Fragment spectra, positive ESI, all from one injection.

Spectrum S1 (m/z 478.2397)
407.2024,1.00 "C17H31N2O9+ (loss of C3H5NO)"
245.1497,0.63 "C11H21N2O4+"
157.0973,0.59 "C7H13N2O2+"
478.2397,0.57 "C20H36N3O10+ precursor"
316.1878,0.35 "C14H26N3O5+"
347.1446,0.27 "C14H23N2O8+"
185.0926,0.20 "C8H13N2O3+"
86.0606,0.19 "C4H8NO+"
100.1126,0.13 "C6H14N+"
319.1503,0.10 "C13H23N2O7+"
358.1987,0.08 "C16H28N3O6+"
86.0972,0.06 "C5H12N+"
287.1602,0.05 "C13H23N2O5+"
What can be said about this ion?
Ion C20H36N3O10+, likely [M+H]+ of C20H35N3O10; structure open. Estimated probability 0.99. Observed at 140 s.

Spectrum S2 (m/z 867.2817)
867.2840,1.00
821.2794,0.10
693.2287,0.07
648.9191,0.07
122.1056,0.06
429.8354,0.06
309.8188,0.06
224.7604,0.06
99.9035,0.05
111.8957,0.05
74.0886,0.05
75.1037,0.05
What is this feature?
No confident match or formula. Observed at 141 s.

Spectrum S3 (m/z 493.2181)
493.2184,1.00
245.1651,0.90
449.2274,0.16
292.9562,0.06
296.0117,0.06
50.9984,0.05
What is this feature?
No confident match or formula. Observed at 147 s.

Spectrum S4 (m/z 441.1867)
138.0550,1.00 "C7H8NO2+"
276.1079,0.88 "C11H18NO7+"
186.0764,0.87 "C8H12NO4+"
168.0657,0.81 "C8H10NO3+"
166.0864,0.51 "C9H12NO2+"
120.0811,0.35 "C8H10N+"
144.0656,0.17 "C6H10NO3+"
126.0555,0.16 "C6H8NO2+"
341.2433,0.11
140.1437,0.08 "C9H18N+"
184.1687,0.07
259.1207,0.04
Identity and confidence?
Ion C20H29N2O9+, likely [M+H]+ of C20H28N2O9; structure open. Estimated probability 0.99. Observed at 153 s.

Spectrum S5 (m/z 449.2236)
126.0552,1.00 "C6H8NO2+"
246.1445,0.54 "C10H20N3O4+"
229.1184,0.41 "C10H17N2O4+"
204.0871,0.36 "C8H14NO5+"
212.0920,0.26 "C10H14NO4+"
187.1081,0.19 "C8H15N2O3+"
163.1233,0.16 "C10H15N2+"
84.0451,0.14 "C4H6NO+"
138.0551,0.10 "C7H8NO2+"
200.1398,0.09 "C9H18N3O2+"
228.1342,0.08 "C10H18N3O3+"
87.0559,0.08 "C3H7N2O+"
166.0860,0.07 "C9H12NO2+"
86.0973,0.05 "C5H12N+"
What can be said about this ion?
The ion is C18H33N4O9+. Estimated probability 0.99. Observed at 155 s.

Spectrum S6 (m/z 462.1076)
163.0390,1.00 "C9H7O3+"
228.0325,0.96 "C9H10NO4S+"
270.0431,0.71 "C11H12NO5S+"
462.1068,0.54 "C18H24NO11S+ precursor"
110.0274,0.33 "C2H8NO2S+"
288.0537,0.25 "C11H14NO6S+"
444.0961,0.24 "C18H22NO10S+ (loss of H2O)"
165.0547,0.09 "C9H9O3+"
416.1004,0.07 "C17H22NO9S+ (loss of CH2O2)"
105.9961,0.06 "C2H4NO2S+"
108.0118,0.04 "C2H6NO2S+"
Annotation?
Ion C18H24NO11S+, likely [M+H]+ of C18H23NO11S; structure open. Estimated probability 0.94. Observed at 166 s.

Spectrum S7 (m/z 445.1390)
170.0273,1.00 "C7H8NO2S+"
370.1065,0.85 "C15H20N3O6S+ (loss of C2H5NO2)"
138.0551,0.77 "C7H8NO2+"
299.0694,0.67 "C12H15N2O5S+"
162.0223,0.59 "C5H8NO3S+"
213.0695,0.50
316.0962,0.46 "C12H18N3O5S+"
130.0502,0.20 "C5H8NO3+"
445.1402,0.17 "C17H25N4O8S+ precursor"
144.0112,0.15 "C5H6NO2S+"
279.0806,0.12 "C13H15N2O3S+"
116.0166,0.12 "C4H6NOS+"
84.0449,0.12 "C4H6NO+"
324.0992,0.11
What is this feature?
Ion C17H25N4O8S+, likely [M+H]+ of C17H24N4O8S; structure open. Likely class: Carboxylic acids and derivatives. Estimated probability 0.97. Observed at 171 s.
Ranked candidates for C17H24N4O8S [M+H]+: 0.15 NC(CCC(=O)NC(CSCCCN1C(=O)C=CC1=O)C(=O)NCC(=O)O)C(=O)O (in silico); 0.03 CC1=CC(=O)N(CCSCC(NC(=O)CCC(N)C(=O)O)C(=O)NCC(=O)O)C1=O (in silico); 0.82 something else

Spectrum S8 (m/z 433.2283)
191.1028,1.00 "C7H15N2O4+"
215.1393,0.62 "C10H19N2O3+"
213.1234,0.52 "C10H17N2O3+"
74.0606,0.48 "C3H8NO+"
70.0659,0.32 "C4H8N+"
243.1344,0.29 "C11H19N2O4+"
397.2089,0.19 "C18H29N4O6+ (loss of 2 H2O)"
197.0923,0.17 "C9H13N2O3+"
173.0925,0.16 "C7H13N2O3+"
86.0969,0.15 "C5H12N+"
197.1286,0.13 "C10H17N2O2+"
122.0969,0.12 "C8H12N+"
326.1708,0.10 "C15H24N3O5+"
344.1786,0.07
What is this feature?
Ion C18H33N4O8+, likely [M+H]+ of C18H32N4O8; structure open. Estimated probability 0.92. Observed at 180 s.

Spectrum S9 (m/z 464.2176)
104.0532,1.00 "C4H10NS+"
133.0609,0.72 "C4H9N2O3+"
264.1012,0.60 "C9H18N3O4S+"
86.0970,0.29 "C5H12N+"
219.0798,0.24
201.1235,0.22 "C9H17N2O3+"
191.0849,0.19
314.1533,0.17 "C14H24N3O3S+"
122.0967,0.16 "C8H12N+"
351.1331,0.14 "C12H23N4O6S+"
247.0745,0.12 "C9H15N2O4S+"
173.1286,0.11 "C8H17N2O2+"
56.0503,0.08 "C3H6N+"
105.0703,0.07 "C8H9+"
Identity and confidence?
Ion C18H34N5O7S+, likely [M+H]+ of C18H33N5O7S; structure open. Estimated probability 0.99. Observed at 180 s.
Ranked candidates for C18H33N5O7S [M+H]+: 0.13 CCC(C)C(N)C(=O)NC(CO)C(=O)NC(CCSC)C(=O)NC(CC(N)=O)C(=O)O (in silico); 0.87 something else

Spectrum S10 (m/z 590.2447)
213.0758,1.00 "C10H13O5+"
195.0652,0.49 "C10H11O4+"
183.0652,0.28 "C9H11O4+"
197.0809,0.12 "C10H13O4+"
153.0550,0.11 "C8H9O3+"
155.0703,0.11 "C8H11O3+"
167.0699,0.10 "C9H11O3+"
179.0700,0.08 "C10H11O3+"
163.0752,0.08 "C10H11O2+"
345.1335,0.06
343.1174,0.06
165.0546,0.06 "C9H9O3+"
125.0599,0.05 "C7H9O2+"
131.0493,0.04 "C9H7O+"
What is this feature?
Ion C26H40NO14+, likely [M+NH4]+ of C26H36O14; structure open. Estimated probability 0.99. Observed at 190 s.

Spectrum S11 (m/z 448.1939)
448.1939,1.00 "C19H26N7O6+ precursor"
259.1190,0.41
302.1248,0.19 "C14H16N5O3+"
301.1408,0.16
406.1721,0.16 "C18H24N5O6+ (loss of CH2N2)"
319.1512,0.04 "C14H19N6O3+"
284.1139,0.03
431.1680,0.02 "C19H23N6O6+ (loss of NH3)"
What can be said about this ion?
Ion C19H26N7O6+, likely [M+H]+ of C19H25N7O6; structure open. Estimated probability 0.96. Observed at 194 s.
Ranked candidates for C19H25N7O6 [M+H]+: 0.57 NC1=NC2NCC(CNc3ccc(C(=O)NC(CCC(=O)O)C(=O)O)cc3)NC2C(=O)N1; 0.43 something else

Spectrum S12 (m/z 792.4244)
213.1236,1.00 "C10H17N2O3+"
580.3103,0.94 "C26H42N7O8+"
101.0714,0.67 "C4H9N2O+"
226.1184,0.26 "C10H16N3O3+"
552.3115,0.25 "C20H42N9O9+"
337.1875,0.22 "C16H25N4O4+"
792.4218,0.21 "C36H58N9O11+ precursor"
466.2660,0.21
70.0660,0.20 "C4H8N+"
562.2980,0.18
355.1982,0.17 "C16H27N4O5+"
481.2394,0.16 "C20H37N2O11+"
327.1655,0.12 "C13H27O9+"
129.1030,0.11 "C6H13N2O+"
What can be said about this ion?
Ion C36H58N9O11+, likely [M+H]+ of C36H57N9O11; structure open. Estimated probability 0.93. Observed at 198 s.

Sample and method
Organism listed for the study: Viridiplantae
Instrument: Orbitrap Fusion
Study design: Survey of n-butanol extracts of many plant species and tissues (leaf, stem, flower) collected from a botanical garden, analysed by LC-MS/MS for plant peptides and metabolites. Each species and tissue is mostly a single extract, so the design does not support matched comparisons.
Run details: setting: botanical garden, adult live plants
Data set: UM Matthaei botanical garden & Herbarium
